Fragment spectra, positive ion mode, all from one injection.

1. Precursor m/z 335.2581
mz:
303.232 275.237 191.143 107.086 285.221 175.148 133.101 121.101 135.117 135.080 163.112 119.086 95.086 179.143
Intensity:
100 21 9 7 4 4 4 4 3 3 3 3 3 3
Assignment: Ion C21H35O3+, likely [M+H]+ of C21H34O3; structure open. Retention 11.0 min.
Peak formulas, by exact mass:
107.086 = C8H11+
175.148 = C13H19+ (C8H16O3 lost)
191.143 = C13H19O+ (C8H16O2 lost)
275.237 = C19H31O+ (C2H4O2 lost)
285.221 = C20H29O+ (CH6O2 lost)
303.232 = C20H31O2+ (CH4O lost)

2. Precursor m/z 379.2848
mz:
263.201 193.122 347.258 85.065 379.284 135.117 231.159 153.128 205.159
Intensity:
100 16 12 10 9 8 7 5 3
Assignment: The ion is C23H39O4+. Retention 11.5 min.
Peak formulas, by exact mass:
85.065 = C5H9O+
135.117 = C10H15+
153.128 = C10H17O+
193.122 = C12H17O2+ (C11H22O2 lost)
231.159 = C12H23O4+ (C11H16 lost)
263.201 = C17H27O2+ (C6H12O2 lost)
347.258 = C22H35O3+ (CH4O lost)
379.284 = precursor

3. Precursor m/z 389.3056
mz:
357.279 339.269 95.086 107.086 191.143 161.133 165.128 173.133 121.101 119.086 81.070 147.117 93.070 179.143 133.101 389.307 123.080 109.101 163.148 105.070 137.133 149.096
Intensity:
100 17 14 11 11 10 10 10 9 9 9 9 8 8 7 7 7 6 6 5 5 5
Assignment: Level 3: related to the [M+H-H2O]+ ion of Deoxycholic acid, CC(CCC(=O)O)C1CCC2C3CCC4CC(O)CCC4(C)C3CC(O)C12C, with +CH2 (+14.0157 Da). (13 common, 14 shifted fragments) That gives C25H41O3+. Treat the relationship as a lead only. Retention 11.4 min.
Peak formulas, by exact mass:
81.070 = C6H9+
93.070 = C7H9+
95.086 = C7H11+
105.070 = C8H9+
107.086 = C8H11+
109.101 = C8H13+
119.086 = C9H11+
121.101 = C9H13+
133.101 = C10H13+
137.133 = C10H17+
147.117 = C11H15+
161.133 = C12H17+
163.148 = C12H19+
173.133 = C13H17+
339.269 = C24H35O+ (CH6O2 lost)
357.279 = C24H37O2+ (CH4O lost)
389.307 = precursor

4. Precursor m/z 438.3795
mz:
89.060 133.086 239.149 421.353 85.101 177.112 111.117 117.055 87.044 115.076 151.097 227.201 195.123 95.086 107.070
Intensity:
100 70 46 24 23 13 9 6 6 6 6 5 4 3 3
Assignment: Ion C23H52NO6+, likely [M+NH4]+ of C23H48O6; structure open. Class: Organooxygen compounds. Retention 11.0 min.
Peak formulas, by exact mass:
85.101 = C6H13+
87.044 = C4H7O2+
111.117 = C8H15+
115.076 = C6H11O2+
117.055 = C5H9O3+
151.097 = C6H15O4+
195.123 = C8H19O5+
227.201 = C14H27O2+
239.149 = C10H23O6+ (C13H29N lost)
421.353 = C23H49O6+ (NH3 lost)
Candidates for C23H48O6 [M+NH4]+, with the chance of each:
2-[2-[2-[2-(2-tridecoxyethoxy)ethoxy]ethoxy]ethoxy]ethanol, CCCCCCCCCCCCCOCCOCCOCCOCCOCCO: 0.30
other: 0.70

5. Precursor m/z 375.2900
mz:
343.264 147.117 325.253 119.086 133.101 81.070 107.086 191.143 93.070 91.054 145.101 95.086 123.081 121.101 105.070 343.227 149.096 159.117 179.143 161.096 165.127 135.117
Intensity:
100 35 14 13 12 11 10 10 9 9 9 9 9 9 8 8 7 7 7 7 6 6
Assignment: The ion is C24H39O3+. Retention 11.3 min.
Peak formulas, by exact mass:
81.070 = C6H9+
91.054 = C7H7+
93.070 = C7H9+
95.086 = C7H11+
105.070 = C8H9+
107.086 = C8H11+
119.086 = C9H11+
121.101 = C9H13+
123.081 = C8H11O+
133.101 = C10H13+
135.117 = C10H15+
145.101 = C11H13+
147.117 = C11H15+
149.096 = C10H13O+
159.117 = C12H15+
161.096 = C11H13O+
165.127 = C11H17O+
179.143 = C12H19O+ (C12H20O2 lost)
191.143 = C13H19O+ (C11H20O2 lost)
325.253 = C23H33O+ (CH6O2 lost)
343.264 = C23H35O2+ (CH4O lost)

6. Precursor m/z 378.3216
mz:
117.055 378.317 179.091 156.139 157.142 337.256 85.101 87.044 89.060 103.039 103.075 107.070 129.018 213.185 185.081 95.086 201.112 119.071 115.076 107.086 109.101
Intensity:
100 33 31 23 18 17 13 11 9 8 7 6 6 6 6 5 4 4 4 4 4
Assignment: The ion is C20H44NO5+. Class: Carboxylic acids and derivatives. Retention 11.2 min.
Peak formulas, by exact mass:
85.101 = C6H13+
87.044 = C4H7O2+
95.086 = C7H11+
103.039 = C4H7O3+
103.075 = C5H11O2+
107.070 = C4H11O3+
107.086 = C8H11+
115.076 = C6H11O2+
117.055 = C5H9O3+
119.071 = C5H11O3+
156.139 = C9H18NO+
179.091 = C7H15O5+ (C13H29N lost)
201.112 = C10H17O4+ (C10H27NO lost)

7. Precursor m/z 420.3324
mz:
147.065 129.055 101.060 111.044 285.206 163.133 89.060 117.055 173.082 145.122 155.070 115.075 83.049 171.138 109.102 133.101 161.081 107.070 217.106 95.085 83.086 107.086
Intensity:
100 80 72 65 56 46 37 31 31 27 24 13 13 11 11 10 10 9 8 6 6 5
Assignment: Ion C22H46NO6+, likely [M+NH4]+ of C22H42O6; structure open. Retention 11.1 min.
Peak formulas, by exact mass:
83.049 = C5H7O+
83.086 = C6H11+
95.085 = C7H11+
101.060 = C5H9O2+
107.070 = C4H11O3+
107.086 = C8H11+
109.102 = C8H13+
111.044 = C6H7O2+
115.075 = C6H11O2+
117.055 = C5H9O3+
129.055 = C6H9O3+
133.101 = C10H13+
145.122 = C8H17O2+
147.065 = C6H11O4+
155.070 = C8H11O3+
161.081 = C7H13O4+
163.133 = C8H19O3+
171.138 = C10H19O2+
173.082 = C8H13O4+
Candidates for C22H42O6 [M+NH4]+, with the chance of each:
CCCCCCCCOC(=O)CCCCC(=O)OCCOCCOCCCC (in silico): 0.13
CCCCOCCOCCOC(=O)CCCCC(=O)OCC(CC)CCCC: 0.04
other: 0.83

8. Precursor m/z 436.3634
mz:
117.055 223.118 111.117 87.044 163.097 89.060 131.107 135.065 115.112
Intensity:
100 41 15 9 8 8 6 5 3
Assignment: Ion C23H50NO6+, likely [M+NH4]+ of C23H46O6; structure open. Retention 11.5 min.
Peak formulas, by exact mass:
87.044 = C4H7O2+
111.117 = C8H15+
117.055 = C5H9O3+
131.107 = C7H15O2+
135.065 = C5H11O4+
163.097 = C7H15O4+
223.118 = C9H19O6+
Candidates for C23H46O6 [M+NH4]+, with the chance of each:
CCCCCCCCCCCCCCOCCOCCOCCOCC(=O)OC (in silico): 0.20
other: 0.80

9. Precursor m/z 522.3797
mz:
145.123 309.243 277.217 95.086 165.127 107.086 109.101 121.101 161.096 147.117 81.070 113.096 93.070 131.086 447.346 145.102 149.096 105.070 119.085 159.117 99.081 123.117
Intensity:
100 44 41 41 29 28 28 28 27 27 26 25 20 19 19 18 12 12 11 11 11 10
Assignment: Best ion formula, uncertain: C30H52NO6+. Retention 11.2 min.
Peak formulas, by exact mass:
81.070 = C6H9+
93.070 = C7H9+
95.086 = C7H11+
99.081 = C6H11O+
105.070 = C8H9+
107.086 = C8H11+
109.101 = C8H13+
113.096 = C7H13O+
119.085 = C9H11+
121.101 = C9H13+
123.117 = C9H15+
131.086 = C10H11+
145.102 = C11H13+
145.123 = C8H17O2+
147.117 = C11H15+
149.096 = C10H13O+
159.117 = C12H15+
161.096 = C11H13O+
165.127 = C11H17O+
277.217 = C18H29O2+
309.243 = C19H33O3+
447.346 = C28H47O4+ (C2H5NO2 lost)

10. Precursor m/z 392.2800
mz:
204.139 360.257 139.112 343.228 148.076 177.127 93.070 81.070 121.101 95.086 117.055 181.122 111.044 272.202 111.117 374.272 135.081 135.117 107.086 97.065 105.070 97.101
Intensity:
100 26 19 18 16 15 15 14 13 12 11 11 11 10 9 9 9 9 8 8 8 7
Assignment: The ion is C23H38NO4+. Retention 11.0 min.
Peak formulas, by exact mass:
81.070 = C6H9+
93.070 = C7H9+
95.086 = C7H11+
97.065 = C6H9O+
97.101 = C7H13+
105.070 = C8H9+
107.086 = C8H11+
111.044 = C6H7O2+
111.117 = C8H15+
117.055 = C5H9O3+
121.101 = C9H13+
135.081 = C9H11O+
135.117 = C10H15+
139.112 = C9H15O+
148.076 = C9H10NO+
177.127 = C12H17O+
181.122 = C11H17O2+
204.139 = C13H18NO+ (C10H20O3 lost)
272.202 = C18H26NO+ (C5H12O3 lost)
343.228 = C22H31O3+ (CH7NO lost)

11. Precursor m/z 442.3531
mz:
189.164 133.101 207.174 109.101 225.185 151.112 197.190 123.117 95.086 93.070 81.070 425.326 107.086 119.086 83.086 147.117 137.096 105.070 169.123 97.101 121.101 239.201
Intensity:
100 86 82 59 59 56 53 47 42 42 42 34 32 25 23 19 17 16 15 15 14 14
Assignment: Ion C25H48NO5+, likely [M+NH4]+ of C25H44O5; structure open. Retention 11.3 min.
Peak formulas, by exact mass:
81.070 = C6H9+
83.086 = C6H11+
93.070 = C7H9+
95.086 = C7H11+
97.101 = C7H13+
105.070 = C8H9+
107.086 = C8H11+
109.101 = C8H13+
119.086 = C9H11+
121.101 = C9H13+
123.117 = C9H15+
133.101 = C10H13+
137.096 = C9H13O+
147.117 = C11H15+
151.112 = C10H15O+
169.123 = C10H17O2+
189.164 = C14H21+
197.190 = C13H25O+
207.174 = C14H23O+
225.185 = C14H25O2+
239.201 = C15H27O2+
425.326 = C25H45O5+ (NH3 lost)

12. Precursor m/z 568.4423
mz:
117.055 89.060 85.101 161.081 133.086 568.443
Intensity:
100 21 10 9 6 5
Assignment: Ion C29H62NO9+, likely [M+NH4]+ of C29H58O9; structure open. Class: Carboxylic acids and derivatives. Retention 11.5 min.
Peak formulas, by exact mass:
85.101 = C6H13+
89.060 = C4H9O2+
117.055 = C5H9O3+
133.086 = C6H13O3+
161.081 = C7H13O4+
568.443 = precursor
Candidates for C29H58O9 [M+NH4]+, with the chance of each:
CCCCCCCCCCCCCCOCCOCCOCCOCCOCCOCCOCC(=O)OC (in silico): 0.21
other: 0.79

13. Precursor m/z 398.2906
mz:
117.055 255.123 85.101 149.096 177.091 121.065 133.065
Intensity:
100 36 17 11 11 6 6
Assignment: The ion is C22H40NO5+. Class: Phenol ethers. Retention 11.0 min.
Peak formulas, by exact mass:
85.101 = C6H13+
117.055 = C5H9O3+
121.065 = C8H9O+
133.065 = C9H9O+
149.096 = C10H13O+
177.091 = C11H13O2+
255.123 = C13H19O5+ (C9H21N lost)

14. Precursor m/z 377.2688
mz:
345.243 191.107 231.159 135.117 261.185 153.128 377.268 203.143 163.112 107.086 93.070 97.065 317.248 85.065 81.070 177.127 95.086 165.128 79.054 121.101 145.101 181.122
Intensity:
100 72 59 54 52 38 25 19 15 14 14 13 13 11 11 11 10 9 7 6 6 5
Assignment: The ion is C23H37O4+. Retention 11.5 min.
Peak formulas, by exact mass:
79.054 = C6H7+
81.070 = C6H9+
85.065 = C5H9O+
93.070 = C7H9+
95.086 = C7H11+
97.065 = C6H9O+
107.086 = C8H11+
121.101 = C9H13+
135.117 = C10H15+
145.101 = C11H13+
153.128 = C10H17O+
163.112 = C11H15O+
165.128 = C11H17O+
177.127 = C12H17O+
181.122 = C11H17O2+ (C12H20O2 lost)
191.107 = C12H15O2+ (C11H22O2 lost)
203.143 = C14H19O+ (C9H18O3 lost)
231.159 = C12H23O4+ (C11H14 lost)
261.185 = C17H25O2+ (C6H12O2 lost)
317.248 = C21H33O2+ (C2H4O2 lost)
345.243 = C22H33O3+ (CH4O lost)
377.268 = precursor

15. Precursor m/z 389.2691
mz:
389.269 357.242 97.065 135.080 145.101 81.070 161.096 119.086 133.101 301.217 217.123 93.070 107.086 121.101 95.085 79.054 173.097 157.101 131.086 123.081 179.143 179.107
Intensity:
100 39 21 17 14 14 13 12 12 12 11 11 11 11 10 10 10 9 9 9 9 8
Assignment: The ion is C24H37O4+. Retention 11.3 min.
Peak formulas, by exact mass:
79.054 = C6H7+
81.070 = C6H9+
93.070 = C7H9+
95.085 = C7H11+
97.065 = C6H9O+
107.086 = C8H11+
119.086 = C9H11+
121.101 = C9H13+
123.081 = C8H11O+
131.086 = C10H11+
133.101 = C10H13+
135.080 = C9H11O+
145.101 = C11H13+
157.101 = C12H13+
161.096 = C11H13O+
173.097 = C12H13O+
179.107 = C11H15O2+
179.143 = C12H19O+
217.123 = C14H17O2+ (C10H20O2 lost)
301.217 = C20H29O2+ (C4H8O2 lost)
357.242 = C23H33O3+ (CH4O lost)
389.269 = precursor

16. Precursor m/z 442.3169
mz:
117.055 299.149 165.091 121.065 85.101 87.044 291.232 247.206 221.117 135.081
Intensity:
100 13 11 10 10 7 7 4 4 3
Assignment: Ion C24H44NO6+, likely [M+NH4]+ of C24H40O6; structure open. Class: Phenol ethers. Retention 11.0 min.
Peak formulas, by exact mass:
85.101 = C6H13+
87.044 = C4H7O2+
117.055 = C5H9O3+
121.065 = C8H9O+
165.091 = C10H13O2+
247.206 = C17H27O+ (C7H17NO5 lost)
291.232 = C19H31O2+ (C5H13NO4 lost)
299.149 = C15H23O6+ (C9H21N lost)
Candidates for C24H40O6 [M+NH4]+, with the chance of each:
CCCCCCCCCc1ccc(OCCOCCOCCOCC(=O)OC)cc1: 0.43
CCCCCCC(C)(C)c1ccc(OCCOCCOCCOCC(=O)OC)cc1 (in silico): 0.04
other: 0.53

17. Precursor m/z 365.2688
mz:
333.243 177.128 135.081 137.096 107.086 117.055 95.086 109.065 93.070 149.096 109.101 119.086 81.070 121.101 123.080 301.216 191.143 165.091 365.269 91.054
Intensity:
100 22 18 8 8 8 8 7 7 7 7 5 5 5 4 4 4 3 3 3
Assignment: The ion is C22H37O4+. Retention 11.1 min.
Peak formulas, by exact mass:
81.070 = C6H9+
93.070 = C7H9+
95.086 = C7H11+
107.086 = C8H11+
109.065 = C7H9O+
109.101 = C8H13+
117.055 = C5H9O3+
119.086 = C9H11+
121.101 = C9H13+
123.080 = C8H11O+
135.081 = C9H11O+
137.096 = C9H13O+
149.096 = C10H13O+
177.128 = C12H17O+ (C10H20O3 lost)
301.216 = C20H29O2+ (C2H8O2 lost)
333.243 = C21H33O3+ (CH4O lost)
365.269 = precursor

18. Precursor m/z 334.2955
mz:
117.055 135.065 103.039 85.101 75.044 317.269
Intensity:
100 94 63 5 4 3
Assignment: Ion C18H40NO4+, likely [M+NH4]+ of C18H36O4; structure open. Retention 11.4 min.
Peak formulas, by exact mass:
85.101 = C6H13+
103.039 = C4H7O3+
117.055 = C5H9O3+
135.065 = C5H11O4+ (C13H29N lost)
Candidates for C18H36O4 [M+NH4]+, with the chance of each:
methyl 2-(2-tridecoxyethoxy)acetate, CCCCCCCCCCCCCOCCOCC(=O)OC: 0.42
other: 0.58

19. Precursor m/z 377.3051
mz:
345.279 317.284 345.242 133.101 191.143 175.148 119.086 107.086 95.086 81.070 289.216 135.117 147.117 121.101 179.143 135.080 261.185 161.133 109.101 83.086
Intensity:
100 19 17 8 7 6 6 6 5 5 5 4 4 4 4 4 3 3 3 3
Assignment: The ion is C24H41O3+. Retention 11.5 min.
Peak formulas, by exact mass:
81.070 = C6H9+
95.086 = C7H11+
107.086 = C8H11+
119.086 = C9H11+
121.101 = C9H13+
133.101 = C10H13+
135.117 = C10H15+
147.117 = C11H15+
175.148 = C13H19+
191.143 = C13H19O+ (C11H22O2 lost)
289.216 = C19H29O2+ (C5H12O lost)
317.284 = C22H37O+ (C2H4O2 lost)
345.279 = C23H37O2+ (CH4O lost)

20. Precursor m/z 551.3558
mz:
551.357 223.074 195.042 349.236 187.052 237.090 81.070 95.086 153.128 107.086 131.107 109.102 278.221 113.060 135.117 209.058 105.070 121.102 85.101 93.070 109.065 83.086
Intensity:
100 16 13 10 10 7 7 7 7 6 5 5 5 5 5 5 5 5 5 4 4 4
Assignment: Ion C29H52NaO8+, likely [M+Na]+ of C29H52O8; structure open. Another ion of the same compound would help confirm this. Retention 11.0 min.
Peak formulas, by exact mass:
81.070 = C6H9+
83.086 = C6H11+
85.101 = C6H13+
93.070 = C7H9+
95.086 = C7H11+
105.070 = C8H9+
107.086 = C8H11+
109.065 = C7H9O+
109.102 = C8H13+
113.060 = C6H9O2+
121.102 = C9H13+
131.107 = C7H15O2+
135.117 = C10H15+
153.128 = C10H17O+
349.236 = C19H34NaO4+
551.357 = precursor

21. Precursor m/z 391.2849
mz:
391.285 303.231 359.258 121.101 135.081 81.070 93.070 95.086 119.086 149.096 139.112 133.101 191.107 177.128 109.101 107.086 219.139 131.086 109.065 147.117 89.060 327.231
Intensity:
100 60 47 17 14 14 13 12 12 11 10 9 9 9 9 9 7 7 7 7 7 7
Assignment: The ion is C24H39O4+. Retention 11.4 min.
Peak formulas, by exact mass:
81.070 = C6H9+
93.070 = C7H9+
95.086 = C7H11+
107.086 = C8H11+
109.065 = C7H9O+
109.101 = C8H13+
119.086 = C9H11+
121.101 = C9H13+
131.086 = C10H11+
133.101 = C10H13+
135.081 = C9H11O+
139.112 = C9H15O+
147.117 = C11H15+
149.096 = C10H13O+
177.128 = C12H17O+
191.107 = C12H15O2+
219.139 = C14H19O2+ (C10H20O2 lost)
303.231 = C20H31O2+ (C4H8O2 lost)
359.258 = C23H35O3+ (CH4O lost)
391.285 = precursor

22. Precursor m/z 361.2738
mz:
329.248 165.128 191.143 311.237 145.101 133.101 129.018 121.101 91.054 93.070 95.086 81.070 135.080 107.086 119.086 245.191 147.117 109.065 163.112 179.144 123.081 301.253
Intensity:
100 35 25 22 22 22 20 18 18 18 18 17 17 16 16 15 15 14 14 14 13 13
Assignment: The ion is C23H37O3+. Retention 11.1 min.
Peak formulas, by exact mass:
81.070 = C6H9+
91.054 = C7H7+
93.070 = C7H9+
95.086 = C7H11+
107.086 = C8H11+
109.065 = C7H9O+
119.086 = C9H11+
121.101 = C9H13+
123.081 = C8H11O+
133.101 = C10H13+
135.080 = C9H11O+
145.101 = C11H13+
147.117 = C11H15+
163.112 = C11H15O+ (C12H22O2 lost)
165.128 = C11H17O+ (C12H20O2 lost)
179.144 = C12H19O+ (C11H18O2 lost)
191.143 = C13H19O+ (C10H18O2 lost)
245.191 = C17H25O+ (C6H12O2 lost)
301.253 = C21H33O+ (C2H4O2 lost)
311.237 = C22H31O+ (CH6O2 lost)
329.248 = C22H33O2+ (CH4O lost)

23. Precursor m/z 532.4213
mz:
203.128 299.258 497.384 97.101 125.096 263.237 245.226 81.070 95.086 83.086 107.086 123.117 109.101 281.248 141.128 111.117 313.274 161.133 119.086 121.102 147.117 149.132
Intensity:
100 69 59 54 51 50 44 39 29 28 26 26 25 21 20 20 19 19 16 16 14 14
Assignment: Ion C29H58NO7+, likely [M+NH4]+ of C29H54O7; structure open. Class: Fatty Acyls. Retention 11.3 min.
Peak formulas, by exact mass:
81.070 = C6H9+
83.086 = C6H11+
95.086 = C7H11+
97.101 = C7H13+
107.086 = C8H11+
109.101 = C8H13+
111.117 = C8H15+
119.086 = C9H11+
121.102 = C9H13+
123.117 = C9H15+
125.096 = C8H13O+
141.128 = C9H17O+
147.117 = C11H15+
149.132 = C11H17+
161.133 = C12H17+
203.128 = C10H19O4+
245.226 = C18H29+
263.237 = C18H31O+
281.248 = C18H33O2+
299.258 = C18H35O3+
313.274 = C19H37O3+
497.384 = C29H53O6+ (H2O + NH3 lost)

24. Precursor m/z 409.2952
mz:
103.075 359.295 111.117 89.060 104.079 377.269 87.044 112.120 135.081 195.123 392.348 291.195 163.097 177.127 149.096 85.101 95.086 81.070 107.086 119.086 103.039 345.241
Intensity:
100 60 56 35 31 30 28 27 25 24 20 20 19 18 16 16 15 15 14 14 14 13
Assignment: Ion C24H41O5+, likely [M+H]+ of C24H40O5; structure open. Retention 11.0 min.
Peak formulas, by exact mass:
81.070 = C6H9+
85.101 = C6H13+
87.044 = C4H7O2+
95.086 = C7H11+
103.039 = C4H7O3+
103.075 = C5H11O2+
107.086 = C8H11+
111.117 = C8H15+
119.086 = C9H11+
135.081 = C9H11O+
149.096 = C10H13O+
163.097 = C7H15O4+
177.127 = C12H17O+
195.123 = C8H19O5+
291.195 = C18H27O3+ (C6H14O2 lost)
377.269 = C23H37O4+ (CH4O lost)

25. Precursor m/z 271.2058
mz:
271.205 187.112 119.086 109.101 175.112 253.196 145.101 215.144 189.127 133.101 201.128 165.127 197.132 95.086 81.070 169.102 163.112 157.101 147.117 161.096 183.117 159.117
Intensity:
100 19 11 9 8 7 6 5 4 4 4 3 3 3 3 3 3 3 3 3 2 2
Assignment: The ion is C19H27O+. Retention 11.0 min.
Peak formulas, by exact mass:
81.070 = C6H9+ (C13H18O lost)
95.086 = C7H11+ (C12H16O lost)
109.101 = C8H13+ (C11H14O lost)
119.086 = C9H11+ (C10H16O lost)
133.101 = C10H13+ (C9H14O lost)
145.101 = C11H13+ (C8H14O lost)
147.117 = C11H15+ (C8H12O lost)
157.101 = C12H13+ (C7H14O lost)
159.117 = C12H15+ (C7H12O lost)
161.096 = C11H13O+ (C8H14 lost)
163.112 = C11H15O+ (C8H12 lost)
165.127 = C11H17O+ (C8H10 lost)
169.102 = C13H13+ (C6H14O lost)
175.112 = C12H15O+ (C7H12 lost)
183.117 = C14H15+ (C5H12O lost)
187.112 = C13H15O+ (C6H12 lost)
189.127 = C13H17O+ (C6H10 lost)
197.132 = C15H17+ (C4H10O lost)
201.128 = C14H17O+ (C5H10 lost)
215.144 = C15H19O+ (C4H8 lost)
253.196 = C19H25+ (H2O lost)
271.205 = precursor

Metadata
Source given for the study: environmental samples
Instrument: Q Exactive
Sample: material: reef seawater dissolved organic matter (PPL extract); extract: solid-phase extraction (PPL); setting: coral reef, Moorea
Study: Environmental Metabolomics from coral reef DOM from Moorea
